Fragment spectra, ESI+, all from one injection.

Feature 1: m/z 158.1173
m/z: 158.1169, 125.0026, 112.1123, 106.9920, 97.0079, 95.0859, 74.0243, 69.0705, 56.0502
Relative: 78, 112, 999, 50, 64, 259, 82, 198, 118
ann: C8H16NO2+ precursor, -, C7H14N+ (CH2O2 lost), -, -, C7H11+ (CH5NO2 lost), C2H4NO2+ (C6H12 lost), C5H9+ (C3H7NO2 lost), C3H6N+ (C5H10O2 lost)
Interpretation: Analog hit: 2-amino-3-hydroxynonanoic acid | CCCCCCC(O)C(N)C(=O)O | [M+H-H2O]+ | delta -14.0157 | -CH2. Ion formula C8H16NO2+. The formula is firmer than the structure. Observed at 4.7 min.

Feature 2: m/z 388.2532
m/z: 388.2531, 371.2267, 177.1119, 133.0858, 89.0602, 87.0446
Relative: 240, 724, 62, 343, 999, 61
ann: C16H38NO9+ precursor, C16H35O9+ (NH3 lost), C8H17O4+ from *CCOCCOCCOCCO, C6H13O3+ from *CCOCCOCCO, C4H9O2+ from *CCOCCO, C4H7O2+
Interpretation: C16H34O9, seen as [M+NH4]+; assigned to Octaethylene glycol, OCCOCCOCCOCCOCCOCCOCCOCCO. Likely class: Organooxygen compounds. Estimated probability 0.92. Observed at 4.8 min.
Possible structures for C16H34O9 [M+NH4]+ (probability): Octaethylene glycol, OCCOCCOCCOCCOCCOCCOCCOCCO, p=92% | not listed, p=8%

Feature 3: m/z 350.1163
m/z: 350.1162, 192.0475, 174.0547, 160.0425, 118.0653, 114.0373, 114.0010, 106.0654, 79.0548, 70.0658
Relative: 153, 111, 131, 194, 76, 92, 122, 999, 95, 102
ann: C16H20N3O4S+ precursor, C10H10NOS+ (C6H10N2O3 lost), C10H8NO2+ (C6H12N2O2S lost), C6H10NO2S+ (C10H10N2O2 lost), C8H8N+, C5H8NS+, C4H4NOS+, C7H8N+ from *C(N)c1ccccc1, C6H7+ from *c1ccccc1, C4H8N+
Interpretation: Putatively Ampicillin (C16H19N3O4S, [M+H]+): CC1(C)SC2C(N=C(O)C(N)c3ccccc3)C(=O)N2C1C(=O)O. Observed at 4.8 min.

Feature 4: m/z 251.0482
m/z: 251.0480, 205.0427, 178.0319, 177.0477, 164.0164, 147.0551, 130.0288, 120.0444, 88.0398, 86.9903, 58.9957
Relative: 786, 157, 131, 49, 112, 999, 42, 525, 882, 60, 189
ann: C11H11N2O3S+ precursor, C10H9N2OS+ (CH2O2 lost), C9H8NOS+ (C2H3NO2 lost), C9H9N2S+ (C2H2O3 lost), C8H6NOS+ (C3H5NO2 lost), C8H7N2O+ (C3H4O2S lost), -, C7H6NO+ (C4H5NO2S lost), C3H6NO2+ (C8H5NOS lost), C3H3OS+ (C8H8N2O2 lost), C2H3S+ (C9H8N2O3 lost)
Interpretation: Ion C11H11N2O3S+, likely [M+H]+ of C11H10N2O3S; structure open. Estimated probability 0.99. Observed at 4.8 min.
Possible structures for C11H10N2O3S [M+H]+ (probability): O=C(O)C1CSC2(N1)C(=O)Nc1ccccc12, p=26% | O=C(O)C1CSC2Nc3ccccc3C(=O)N21 (in silico), p=9% | not listed, p=65%

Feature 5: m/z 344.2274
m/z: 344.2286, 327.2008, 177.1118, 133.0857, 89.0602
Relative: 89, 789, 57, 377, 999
ann: C14H34NO8+ precursor, C14H31O8+ (NH3 lost), C8H17O4+ from *CCOCCOCCOCCO, C6H13O3+ from *CCOCCOCCO, C4H9O2+ from *CCOCCO
Interpretation: C14H30O8, seen as [M+NH4]+; assigned to heptaethylene glycol, OCCOCCOCCOCCOCCOCCOCCO. Likely class: Organooxygen compounds. Estimated probability 0.95. Observed at 4.8 min.
Possible structures for C14H30O8 [M+NH4]+ (probability): heptaethylene glycol, OCCOCCOCCOCCOCCOCCOCCO, p=95% | not listed, p=5%

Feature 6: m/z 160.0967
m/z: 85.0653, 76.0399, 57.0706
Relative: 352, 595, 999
ann: C5H9O+ (C2H5NO2 lost), C2H6NO2+ (C5H8O lost), C4H9+ (C3H5NO3 lost)
Interpretation: Composition C7H14NO3+; not identified further. Estimated probability 1.00. Observed at 4.8 min.

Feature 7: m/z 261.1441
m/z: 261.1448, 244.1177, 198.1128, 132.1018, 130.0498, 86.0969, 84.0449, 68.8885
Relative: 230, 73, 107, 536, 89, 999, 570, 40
ann: C11H21N2O5+ precursor, C11H18NO5+ (NH3 lost), C10H16NO3+ (CH5NO2 lost), C6H14NO2+ (C5H7NO3 lost), C5H8NO3+ (C6H13NO2 lost), C5H12N+ (C6H9NO5 lost), C4H6NO+ (C7H15NO4 lost), -
Interpretation: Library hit: gamma-Glutamylleucine; C11H20N2O5; [M+H]+; CC(C)CC(N=C(O)CCC(N)C(=O)O)C(=O)O. Isomers are not excluded. Observed at 4.7 min.

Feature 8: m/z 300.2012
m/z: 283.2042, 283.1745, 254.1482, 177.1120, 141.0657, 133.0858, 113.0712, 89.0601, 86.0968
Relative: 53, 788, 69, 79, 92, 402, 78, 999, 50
ann: -, C12H27O7+ (NH3 lost), -, -, -, C6H13O3+ from *CCOCCOCCO, -, C4H9O2+ from *CCOCCO, -
Interpretation: C12H26O7, seen as [M+NH4]+; assigned to Hexaethylene glycol, OCCOCCOCCOCCOCCOCCO. Likely class: Organooxygen compounds. Estimated probability 0.92. Observed at 4.7 min.
Possible structures for C12H26O7 [M+NH4]+ (probability): Hexaethylene glycol, OCCOCCOCCOCCOCCOCCO, p=92% | not listed, p=8%

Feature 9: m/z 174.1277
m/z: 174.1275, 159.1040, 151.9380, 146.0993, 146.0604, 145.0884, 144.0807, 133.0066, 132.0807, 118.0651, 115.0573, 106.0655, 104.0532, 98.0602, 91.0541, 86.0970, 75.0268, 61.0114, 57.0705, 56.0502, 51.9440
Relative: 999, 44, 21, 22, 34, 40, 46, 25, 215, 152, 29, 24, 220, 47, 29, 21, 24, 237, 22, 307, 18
ann: C12H16N+ precursor, C11H13N+•, -, -, -, C10H11N+•, C10H10N+ (C2H6 lost), -, C9H10N+ (C3H6 lost), C8H8N+ (C4H8 lost), -, C7H8N+ (C5H8 lost), -, -, C7H7+ (C5H9N lost), C5H12N+ (C7H4 lost), -, -, C4H9+ (C8H7N lost), C3H6N+ (C9H10 lost), -
Interpretation: Composition C12H16N+; not identified further. Estimated probability 0.95. Observed at 4.8 min.
Possible structures for C12H15N [M+H]+ (probability): 2,2,4-Trimethyl-1,2-dihydroquinoline, CC1=CC(C)(C)Nc2ccccc21, p=26% | not listed, p=74%

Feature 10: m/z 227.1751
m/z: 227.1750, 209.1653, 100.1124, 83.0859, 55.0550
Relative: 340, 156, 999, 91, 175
ann: C12H23N2O2+ precursor, C12H21N2O+ (H2O lost), C6H14N+ (C6H9NO2 lost), C6H11+ (C6H12N2O2 lost), C4H7+ (C8H16N2O2 lost)
Interpretation: Composition C12H23N2O2+; not identified further. Estimated probability 1.00. Observed at 4.8 min.

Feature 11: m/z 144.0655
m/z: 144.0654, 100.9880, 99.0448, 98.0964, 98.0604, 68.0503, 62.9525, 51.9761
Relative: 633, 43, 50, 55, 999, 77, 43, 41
ann: C6H10NO3+ precursor, -, C5H7O2+ (CH3NO lost), -, C5H8NO+ (CH2O2 lost), C4H6N+ (C2H4O3 lost), -, -
Interpretation: Composition C6H10NO3+; not identified further. May be an in-source fragment. Estimated probability 1.00. Observed at 4.8 min.

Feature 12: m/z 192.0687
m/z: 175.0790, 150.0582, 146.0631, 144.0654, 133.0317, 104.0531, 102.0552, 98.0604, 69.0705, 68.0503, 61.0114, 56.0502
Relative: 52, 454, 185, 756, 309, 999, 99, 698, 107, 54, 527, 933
ann: -, C5H12NO2S+ (C2H2O lost), C6H12NOS+ (CH2O2 lost), C6H10NO3+ (CH4S lost), C5H9O2S+ (C2H5NO lost), C4H10NS+ (C3H4O3 lost), C4H8NO2+ (C3H6OS lost), C5H8NO+ (C2H6O2S lost), -, C4H6N+ (C3H8O3S lost), C2H5S+ (C5H9NO3 lost), C3H6N+ (C4H8O3S lost)
Interpretation: N-acetyl-dl-methionine, C7H13NO3S, [M+H]+, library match (level 2). SMILES CSCCC(NC(C)=O)C(=O)O Could also be CCCC(=O)NC(CS)C(=O)O. Compound class: Organic acids and derivatives / Carboxylic acids and derivatives. Observed at 4.8 min.

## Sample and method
Mass spectrometer: Q Exactive
Preparation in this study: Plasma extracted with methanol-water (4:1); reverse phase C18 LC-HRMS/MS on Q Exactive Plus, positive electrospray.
Run type: pooled QC
Method: C18 positive, Q Exactive Plus
Study: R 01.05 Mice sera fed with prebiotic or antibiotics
